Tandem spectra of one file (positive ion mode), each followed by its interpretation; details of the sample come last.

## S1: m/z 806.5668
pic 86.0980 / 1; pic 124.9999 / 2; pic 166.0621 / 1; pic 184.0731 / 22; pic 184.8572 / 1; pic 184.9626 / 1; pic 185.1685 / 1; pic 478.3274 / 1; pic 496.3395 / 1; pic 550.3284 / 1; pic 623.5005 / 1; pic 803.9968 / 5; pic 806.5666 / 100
phosphatidylcholine; PC 38:6; C46H80NO8P; [M+H]+. Only the total of carbons and double bonds is known. Elutes at 6.1 min.
Peak formulas, by exact mass: m/z 124.9999 C2H6O4P+ | m/z 184.0731 C5H15NO4P+ | m/z 806.5666 precursor

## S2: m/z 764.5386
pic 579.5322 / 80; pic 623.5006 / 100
Lipid: PS 34:0 (C40H78NO10P, [M+H]+). Only the total of carbons and double bonds is known. Elutes at 6.2 min.
Peak formulas, by exact mass: m/z 579.5322 C37H71O4+ | m/z 623.5006 C34H72O7P+

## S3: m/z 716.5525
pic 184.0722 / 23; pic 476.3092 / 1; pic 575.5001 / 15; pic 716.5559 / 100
C40H79NO7P+; most likely C40H78NO7P as [M+H]+. No structure assigned. Likely class: Glycerophospholipids. (p = 0.99). Elutes at 6.5 min.
Peak formulas, by exact mass: m/z 184.0722 C5H15NO4P+ | m/z 575.5001 C37H67O4+ | m/z 716.5559 precursor

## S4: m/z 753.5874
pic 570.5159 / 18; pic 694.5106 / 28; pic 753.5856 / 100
Lipid SM 36:1;O2 (C41H83N2O6P, [M+Na]+); chains and positions are not fixed. (p = 0.92). Elutes at 6.6 min.
Peak formulas, by exact mass: m/z 694.5106 C38H74NNaO6P+ (loss of C3H9N) | m/z 753.5856 precursor

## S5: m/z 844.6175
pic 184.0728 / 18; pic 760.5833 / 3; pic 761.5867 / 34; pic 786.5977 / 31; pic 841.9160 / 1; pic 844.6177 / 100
Lipid: PC O-42:8 (C50H86NO7P, [M+H]+). Sum composition; the individual chains are not resolved. Elutes at 6.8 min.
Peak formulas, by exact mass: m/z 184.0728 C5H15NO4P+ | m/z 844.6177 precursor

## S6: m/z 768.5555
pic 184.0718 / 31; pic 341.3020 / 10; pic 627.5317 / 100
Composition C43H79NO8P+; not identified further. (p = 0.99). Elutes at 6.9 min.
Peak formulas, by exact mass: m/z 184.0718 C9H12O4+• | m/z 627.5317 C41H71O4+

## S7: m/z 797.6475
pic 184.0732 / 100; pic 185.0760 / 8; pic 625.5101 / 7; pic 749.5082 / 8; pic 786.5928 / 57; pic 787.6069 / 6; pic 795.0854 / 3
Composition C46H90N2O6P+; not identified further. Likely class: Sphingolipids. (p = 0.97). Elutes at 7.0 min.
Peak formulas, by exact mass: m/z 184.0732 C5H15NO4P+ | m/z 625.5101 C36H70N2O4P+

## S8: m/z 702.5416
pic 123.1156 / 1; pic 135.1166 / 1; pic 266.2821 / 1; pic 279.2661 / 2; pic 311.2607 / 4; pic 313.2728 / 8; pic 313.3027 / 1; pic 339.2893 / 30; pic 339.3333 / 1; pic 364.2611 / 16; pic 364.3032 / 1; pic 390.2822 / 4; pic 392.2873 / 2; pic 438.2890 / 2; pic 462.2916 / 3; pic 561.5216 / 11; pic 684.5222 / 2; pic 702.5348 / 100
C39H76NO7P, [M+H]+: PE O-34:2 or an isomer (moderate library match). (ether phosphatidylethanolamine). Elutes at 7.2 min.
Peak formulas, by exact mass: m/z 135.1166 C10H15+ | m/z 311.2607 C22H33N+• | m/z 313.2728 C19H37O3+ | m/z 339.2893 C21H39O3+ | m/z 702.5348 precursor

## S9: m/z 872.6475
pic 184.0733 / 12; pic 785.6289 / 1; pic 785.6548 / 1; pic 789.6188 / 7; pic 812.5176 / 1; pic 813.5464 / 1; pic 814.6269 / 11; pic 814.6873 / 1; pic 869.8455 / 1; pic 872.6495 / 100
Lipid: PC O-44:8 (C52H90NO7P, [M+H]+). Elutes at 7.4 min.
Peak formulas, by exact mass: m/z 184.0733 C5H15NO4P+ | m/z 785.6548 C50H90O4P+ (loss of C2HNO3) | m/z 814.6269 C50H87O6P+• | m/z 872.6495 precursor

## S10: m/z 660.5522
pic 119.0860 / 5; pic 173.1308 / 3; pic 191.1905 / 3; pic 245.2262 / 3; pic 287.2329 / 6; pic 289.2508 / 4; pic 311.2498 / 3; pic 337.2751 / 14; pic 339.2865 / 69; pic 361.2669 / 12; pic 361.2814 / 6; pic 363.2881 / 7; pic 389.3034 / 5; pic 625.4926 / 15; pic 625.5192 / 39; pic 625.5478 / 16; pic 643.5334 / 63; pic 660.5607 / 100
[M+NH4]+ of DG 38:5, C41H70O5 (rule-based lipid annotation). Elutes at 7.5 min.
Peak formulas, by exact mass: m/z 119.0860 C9H11+ | m/z 289.2508 C20H33O+ | m/z 337.2751 C21H37O3+ | m/z 363.2881 C23H39O3+ | m/z 389.3034 C25H41O3+ | m/z 625.5192 C41H69O4+ (loss of H2O + NH3) | m/z 643.5334 C41H71O5+ (loss of NH3) | m/z 660.5607 precursor

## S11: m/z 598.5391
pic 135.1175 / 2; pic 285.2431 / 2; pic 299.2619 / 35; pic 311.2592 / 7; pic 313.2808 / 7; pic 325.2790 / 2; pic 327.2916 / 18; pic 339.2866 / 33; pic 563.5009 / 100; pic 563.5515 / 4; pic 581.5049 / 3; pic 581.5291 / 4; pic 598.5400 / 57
Composition C36H72NO5+; not identified further. Likely class: Glycerolipids. (p = 1.00). Elutes at 7.7 min.
Peak formulas, by exact mass: m/z 299.2619 C21H33N+• | m/z 311.2592 C19H35O3+ | m/z 327.2916 C23H37N+• | m/z 563.5009 C36H67O4+ (loss of H2O + NH3) | m/z 598.5400 precursor

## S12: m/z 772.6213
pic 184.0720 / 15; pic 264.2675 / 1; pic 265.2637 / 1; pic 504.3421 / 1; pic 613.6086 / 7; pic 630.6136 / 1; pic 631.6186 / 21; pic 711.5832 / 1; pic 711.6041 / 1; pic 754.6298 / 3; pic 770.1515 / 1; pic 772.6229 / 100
ether phosphatidylcholine; PC O-36:2; C44H86NO7P; [M+H]+. Sum composition; the individual chains are not resolved. Elutes at 7.7 min.
Peak formulas, by exact mass: m/z 184.0720 C5H15NO4P+ | m/z 613.6086 C39H81O4+ | m/z 772.6229 precursor

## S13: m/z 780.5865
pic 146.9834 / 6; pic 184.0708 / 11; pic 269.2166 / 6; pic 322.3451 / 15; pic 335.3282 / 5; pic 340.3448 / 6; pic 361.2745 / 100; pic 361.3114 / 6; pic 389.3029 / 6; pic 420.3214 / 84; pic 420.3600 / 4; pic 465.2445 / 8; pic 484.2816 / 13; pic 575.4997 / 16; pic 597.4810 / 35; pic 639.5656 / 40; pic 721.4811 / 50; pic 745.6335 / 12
Composition C45H83NO7P+; not identified further. Likely class: Glycerophospholipids. (p = 1.00). Elutes at 7.9 min.
Peak formulas, by exact mass: m/z 146.9834 C4H4O4P+ | m/z 322.3451 C22H44N+ | m/z 361.2745 C23H37O3+ | m/z 361.3114 C24H41O2+ | m/z 389.3029 C25H41O3+ | m/z 420.3214 C22H47NO4P+ | m/z 484.2816 C25H43NO6P+ | m/z 575.4997 C37H67O4+

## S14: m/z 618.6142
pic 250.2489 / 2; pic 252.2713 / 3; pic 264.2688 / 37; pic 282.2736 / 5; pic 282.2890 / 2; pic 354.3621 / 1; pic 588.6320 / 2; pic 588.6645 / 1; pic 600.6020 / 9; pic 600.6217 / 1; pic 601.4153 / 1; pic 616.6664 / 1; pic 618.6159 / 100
Lipid: Cer 18:1;O2/23:0 (C41H81NO3, [M+H-H2O]+). Elutes at 8.1 min.
Peak formulas, by exact mass: m/z 264.2688 C18H34N+ | m/z 618.6159 precursor

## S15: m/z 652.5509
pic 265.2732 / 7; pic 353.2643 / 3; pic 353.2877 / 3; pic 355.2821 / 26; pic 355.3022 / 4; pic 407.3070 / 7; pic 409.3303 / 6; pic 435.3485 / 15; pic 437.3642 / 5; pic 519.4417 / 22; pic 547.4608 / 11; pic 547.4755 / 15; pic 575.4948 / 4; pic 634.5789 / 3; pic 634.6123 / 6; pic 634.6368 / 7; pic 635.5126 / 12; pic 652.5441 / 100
Formula only (level 4): ion C39H74NO6+; adduct uncertain. Elutes at 8.1 min.
Peak formulas, by exact mass: m/z 355.2821 C21H39O4+ | m/z 409.3303 C25H45O4+ | m/z 435.3485 C27H47O4+ | m/z 437.3642 C27H49O4+ | m/z 519.4417 C33H59O4+ | m/z 547.4608 C34H61NO4+• | m/z 652.5441 precursor

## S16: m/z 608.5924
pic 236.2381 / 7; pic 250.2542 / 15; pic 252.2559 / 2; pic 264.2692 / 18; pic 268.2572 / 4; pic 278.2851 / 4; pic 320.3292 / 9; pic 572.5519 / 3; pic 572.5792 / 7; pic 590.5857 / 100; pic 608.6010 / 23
C39H78NO3+; most likely C39H77NO3 as [M+H]+. No structure assigned. (p = 0.98). Elutes at 8.2 min.
Peak formulas, by exact mass: m/z 236.2381 C16H30N+ | m/z 250.2542 C17H32N+ | m/z 264.2692 C18H34N+ | m/z 320.3292 C22H42N+ | m/z 572.5792 C39H74NO+ (loss of 2 H2O) | m/z 590.5857 C39H76NO2+ (loss of H2O) | m/z 608.6010 precursor

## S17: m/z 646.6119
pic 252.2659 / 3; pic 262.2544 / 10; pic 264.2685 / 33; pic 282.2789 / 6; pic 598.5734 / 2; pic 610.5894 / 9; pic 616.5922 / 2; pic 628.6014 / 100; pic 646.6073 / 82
[M+H]+ of Cer 42:3;O2, C42H79NO3 (rule-based lipid annotation). Only the total of carbons and double bonds is known. Elutes at 8.2 min.
Peak formulas, by exact mass: m/z 262.2544 C18H32N+ | m/z 264.2685 C18H34N+ | m/z 282.2789 C18H36NO+ | m/z 610.5894 C42H76NO+ (loss of 2 H2O) | m/z 628.6014 C42H78NO2+ (loss of H2O) | m/z 646.6073 precursor

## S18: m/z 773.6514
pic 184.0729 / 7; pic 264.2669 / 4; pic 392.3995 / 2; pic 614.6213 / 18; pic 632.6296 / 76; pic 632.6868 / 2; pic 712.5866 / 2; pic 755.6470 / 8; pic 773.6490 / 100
Composition C44H90N2O6P+; not identified further. (p = 1.00). Elutes at 8.3 min.
Peak formulas, by exact mass: m/z 184.0729 C5H15NO4P+ | m/z 264.2669 C18H34N+ | m/z 614.6213 C42H80NO+ | m/z 755.6470 C44H88N2O5P+ (loss of H2O) | m/z 773.6490 precursor

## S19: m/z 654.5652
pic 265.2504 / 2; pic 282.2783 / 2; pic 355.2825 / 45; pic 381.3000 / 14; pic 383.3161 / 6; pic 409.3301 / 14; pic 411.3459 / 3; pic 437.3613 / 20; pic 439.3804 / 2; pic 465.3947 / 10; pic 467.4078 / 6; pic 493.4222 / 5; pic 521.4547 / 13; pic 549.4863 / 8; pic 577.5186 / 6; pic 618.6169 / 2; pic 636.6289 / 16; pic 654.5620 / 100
Level 3: TG 36:1 | C39H72O6 | [M+NH4]+. Only the total of carbons and double bonds is known. Elutes at 8.4 min.
Peak formulas, by exact mass: m/z 355.2825 C21H39O4+ | m/z 381.3000 C23H41O4+ | m/z 383.3161 C23H43O4+ | m/z 409.3301 C25H45O4+ | m/z 411.3459 C25H47O4+ | m/z 437.3613 C27H49O4+ | m/z 439.3804 C27H51O4+ | m/z 465.3947 C29H53O4+ | m/z 467.4078 C29H55O4+ | m/z 493.4222 C31H57O4+ | m/z 521.4547 C33H61O4+ | m/z 549.4863 C35H65O4+ | m/z 577.5186 C37H69O4+ (loss of C2H7NO2) | m/z 654.5620 precursor

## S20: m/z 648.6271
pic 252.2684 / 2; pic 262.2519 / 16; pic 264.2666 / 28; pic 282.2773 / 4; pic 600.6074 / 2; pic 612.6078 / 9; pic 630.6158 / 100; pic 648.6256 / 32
Composition C42H82NO3+; not identified further. (p = 1.00). Elutes at 8.5 min.
Peak formulas, by exact mass: m/z 262.2519 C18H32N+ | m/z 612.6078 C42H78NO+ (loss of 2 H2O) | m/z 630.6158 C42H80NO2+ (loss of H2O) | m/z 648.6256 precursor

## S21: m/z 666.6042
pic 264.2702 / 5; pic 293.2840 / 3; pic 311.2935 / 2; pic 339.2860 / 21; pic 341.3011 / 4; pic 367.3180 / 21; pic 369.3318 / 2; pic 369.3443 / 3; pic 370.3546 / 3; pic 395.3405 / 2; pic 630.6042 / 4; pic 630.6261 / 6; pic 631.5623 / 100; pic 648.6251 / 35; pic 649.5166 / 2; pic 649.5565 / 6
DG 18:1_20:1, C41H76O5, [M+NH4]+; diacylglycerol by its class-specific fragments. Double-bond positions are not determined. Elutes at 8.6 min.
Peak formulas, by exact mass: m/z 264.2702 C18H34N+ | m/z 631.5623 C41H75O4+ (loss of H2O + NH3)

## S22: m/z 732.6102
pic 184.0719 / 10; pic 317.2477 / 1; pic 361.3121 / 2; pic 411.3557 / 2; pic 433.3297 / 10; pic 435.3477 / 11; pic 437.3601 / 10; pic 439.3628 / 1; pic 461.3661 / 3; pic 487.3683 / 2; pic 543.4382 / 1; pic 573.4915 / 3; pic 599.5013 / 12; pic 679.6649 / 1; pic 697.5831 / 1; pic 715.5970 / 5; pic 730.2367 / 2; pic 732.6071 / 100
[M+NH4]+ of TG 42:4, C45H78O6 (rule-based lipid annotation). Sum composition; the individual chains are not resolved. Elutes at 8.7 min.
Peak formulas, by exact mass: m/z 317.2477 C21H33O2+ | m/z 361.3121 C24H41O2+ | m/z 433.3297 C27H45O4+ | m/z 435.3477 C27H47O4+ | m/z 437.3601 C27H49O4+ | m/z 487.3683 C30H49NO4+• | m/z 543.4382 C35H59O4+ | m/z 599.5013 C39H67O4+ | m/z 732.6071 precursor

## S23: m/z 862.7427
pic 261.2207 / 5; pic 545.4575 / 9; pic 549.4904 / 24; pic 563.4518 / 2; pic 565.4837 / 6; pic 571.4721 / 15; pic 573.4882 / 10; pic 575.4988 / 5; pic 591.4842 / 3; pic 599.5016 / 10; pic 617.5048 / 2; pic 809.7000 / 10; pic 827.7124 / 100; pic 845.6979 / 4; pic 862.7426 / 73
C53H100NO7+; most likely C53H96O7 as [M+NH4]+. No structure assigned. (p = 0.92). Elutes at 9.0 min.
Peak formulas, by exact mass: m/z 261.2207 C18H29O+ | m/z 545.4575 C35H61O4+ | m/z 549.4904 C35H65O4+ | m/z 565.4837 C35H65O5+ | m/z 573.4882 C37H65O4+ | m/z 809.7000 C53H93O5+ (loss of 2 H2O + NH3) | m/z 827.7124 C53H95O6+ (loss of H2O + NH3) | m/z 862.7426 precursor

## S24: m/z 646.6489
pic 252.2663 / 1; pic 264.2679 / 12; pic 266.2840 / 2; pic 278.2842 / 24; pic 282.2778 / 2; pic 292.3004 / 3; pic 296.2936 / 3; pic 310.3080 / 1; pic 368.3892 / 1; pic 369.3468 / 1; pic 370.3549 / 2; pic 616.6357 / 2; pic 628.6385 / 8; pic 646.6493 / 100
Composition C43H84NO2+; not identified further. Likely class: Sphingolipids. (p = 0.99). Elutes at 9.1 min.
Peak formulas, by exact mass: m/z 264.2679 C18H34N+ | m/z 266.2840 C18H36N+ | m/z 278.2842 C19H36N+ | m/z 282.2778 C18H36NO+ | m/z 292.3004 C20H38N+ | m/z 296.2936 C19H38NO+ | m/z 616.6357 C42H82NO+ (loss of CH2O) | m/z 628.6385 C43H82NO+ (loss of H2O) | m/z 646.6493 precursor

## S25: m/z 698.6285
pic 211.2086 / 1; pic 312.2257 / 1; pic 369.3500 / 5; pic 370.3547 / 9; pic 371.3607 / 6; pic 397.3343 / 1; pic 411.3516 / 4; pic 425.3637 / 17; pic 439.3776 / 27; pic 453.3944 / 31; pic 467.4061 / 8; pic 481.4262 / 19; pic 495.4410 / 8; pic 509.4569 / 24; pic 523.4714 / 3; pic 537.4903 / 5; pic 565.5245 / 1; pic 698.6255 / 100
Level 3: TG 39:0 | C42H80O6 | [M+NH4]+. Elutes at 9.3 min.
Peak formulas, by exact mass: m/z 369.3500 C27H45+ | m/z 425.3637 C26H49O4+ | m/z 439.3776 C27H51O4+ | m/z 453.3944 C28H53O4+ | m/z 481.4262 C30H57O4+ | m/z 495.4410 C31H59O4+ | m/z 509.4569 C32H61O4+ | m/z 523.4714 C33H63O4+ | m/z 537.4903 C34H65O4+ | m/z 698.6255 precursor

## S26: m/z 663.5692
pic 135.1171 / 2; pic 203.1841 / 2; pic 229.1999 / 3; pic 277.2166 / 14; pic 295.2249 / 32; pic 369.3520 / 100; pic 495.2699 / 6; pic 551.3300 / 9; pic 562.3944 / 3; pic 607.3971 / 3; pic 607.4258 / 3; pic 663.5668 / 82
Composition C45H75O3+; not identified further. Another ion of the same compound would help confirm this. (p = 0.95). Elutes at 9.4 min.
Peak formulas, by exact mass: m/z 277.2166 C18H29O2+ | m/z 295.2249 C18H31O3+ | m/z 369.3520 C27H45+ | m/z 663.5668 precursor

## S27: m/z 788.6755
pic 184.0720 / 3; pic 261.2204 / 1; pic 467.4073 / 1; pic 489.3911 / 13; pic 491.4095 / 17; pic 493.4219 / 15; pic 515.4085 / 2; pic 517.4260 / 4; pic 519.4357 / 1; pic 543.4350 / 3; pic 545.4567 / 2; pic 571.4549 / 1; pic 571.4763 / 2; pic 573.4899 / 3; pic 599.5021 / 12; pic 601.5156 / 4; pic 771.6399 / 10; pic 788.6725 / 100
Composition C49H90NO6+; not identified further. Likely class: Glycerolipids. (p = 1.00). Elutes at 9.4 min.
Peak formulas, by exact mass: m/z 184.0720 C9H12O4+• | m/z 261.2204 C18H29O+ | m/z 467.4073 C29H55O4+ | m/z 489.3911 C31H53O4+ | m/z 491.4095 C31H55O4+ | m/z 493.4219 C31H57O4+ | m/z 515.4085 C33H55O4+ | m/z 517.4260 C33H57O4+ | m/z 545.4567 C35H61O4+ | m/z 573.4899 C37H65O4+ | m/z 599.5021 C39H67O4+ | m/z 601.5156 C39H69O4+ | m/z 788.6725 precursor

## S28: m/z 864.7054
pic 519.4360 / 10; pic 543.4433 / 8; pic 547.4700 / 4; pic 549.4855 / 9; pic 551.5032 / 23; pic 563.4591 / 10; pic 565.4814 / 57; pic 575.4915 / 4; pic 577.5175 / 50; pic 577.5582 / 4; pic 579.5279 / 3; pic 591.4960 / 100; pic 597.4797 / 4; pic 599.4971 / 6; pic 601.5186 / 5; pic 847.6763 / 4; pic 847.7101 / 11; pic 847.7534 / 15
Ion formula probably C55H94NO6+. Elutes at 9.6 min.
Peak formulas, by exact mass: m/z 547.4700 C35H63O4+ | m/z 549.4855 C35H65O4+ | m/z 551.5032 C35H67O4+ | m/z 565.4814 C35H65O5+ | m/z 577.5175 C37H69O4+ | m/z 591.4960 C37H67O5+ | m/z 601.5186 C39H69O4+ | m/z 847.7101 C55H93NO5+•

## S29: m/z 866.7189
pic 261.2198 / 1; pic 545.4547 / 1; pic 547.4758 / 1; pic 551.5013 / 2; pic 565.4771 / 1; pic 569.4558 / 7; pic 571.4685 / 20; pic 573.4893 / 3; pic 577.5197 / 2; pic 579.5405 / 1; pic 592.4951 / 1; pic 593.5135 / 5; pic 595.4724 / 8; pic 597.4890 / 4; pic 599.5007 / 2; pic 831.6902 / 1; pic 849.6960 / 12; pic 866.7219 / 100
Lipid: TG 52:7 (C55H92O6, [M+NH4]+). Only the total of carbons and double bonds is known. Elutes at 9.6 min.
Peak formulas, by exact mass: m/z 545.4547 C35H61O4+ | m/z 551.5013 C35H67O4+ | m/z 569.4558 C37H61O4+ | m/z 571.4685 C37H63O4+ | m/z 573.4893 C37H65O4+ | m/z 577.5197 C37H69O4+ | m/z 593.5135 C37H69O5+ | m/z 595.4724 C39H63O4+ | m/z 597.4890 C39H65O4+ | m/z 599.5007 C39H67O4+ | m/z 831.6902 C55H91O5+ (loss of H2O + NH3) | m/z 849.6960 C55H93O6+ (loss of NH3) | m/z 866.7219 precursor

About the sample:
Sample origin: Homo sapiens
Material: plasma
Title: Metabolomics Workbench ST000708 - GNPS - Metabolic effects of weight reduction of very low energy diet vs dietary counseling
